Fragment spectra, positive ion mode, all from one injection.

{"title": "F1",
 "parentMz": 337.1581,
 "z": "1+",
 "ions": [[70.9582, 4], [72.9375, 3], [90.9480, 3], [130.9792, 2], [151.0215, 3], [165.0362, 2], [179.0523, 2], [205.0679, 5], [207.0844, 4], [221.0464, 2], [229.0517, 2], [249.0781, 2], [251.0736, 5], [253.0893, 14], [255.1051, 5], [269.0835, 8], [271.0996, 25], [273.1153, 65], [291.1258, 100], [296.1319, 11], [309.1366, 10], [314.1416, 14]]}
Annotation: Unassigned. RT = 5.8 min

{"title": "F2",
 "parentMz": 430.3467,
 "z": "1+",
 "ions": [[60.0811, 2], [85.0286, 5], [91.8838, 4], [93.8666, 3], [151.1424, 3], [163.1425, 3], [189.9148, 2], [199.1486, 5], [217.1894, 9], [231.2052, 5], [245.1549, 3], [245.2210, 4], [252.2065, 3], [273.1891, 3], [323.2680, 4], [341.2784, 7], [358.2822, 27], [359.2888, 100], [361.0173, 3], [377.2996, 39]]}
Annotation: Not annotated. RT = 3.6 min

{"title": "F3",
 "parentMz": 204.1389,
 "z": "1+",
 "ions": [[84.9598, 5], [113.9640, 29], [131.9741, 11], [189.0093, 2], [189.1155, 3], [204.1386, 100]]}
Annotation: No confident match or formula. RT = 5.2 min

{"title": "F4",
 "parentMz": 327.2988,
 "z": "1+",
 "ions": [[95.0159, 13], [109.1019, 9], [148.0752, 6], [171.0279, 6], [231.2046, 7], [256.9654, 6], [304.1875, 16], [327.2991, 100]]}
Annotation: No annotation. RT = 5.8 min

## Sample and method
Sample origin: Homo sapiens
Mass spectrometer: Q Exactive
Study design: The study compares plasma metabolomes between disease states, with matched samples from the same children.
Material: blood plasma
Clinical group: Kawasaki disease, acute illness
Method: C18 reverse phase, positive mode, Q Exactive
Extract: methanol-water 4:1
Project: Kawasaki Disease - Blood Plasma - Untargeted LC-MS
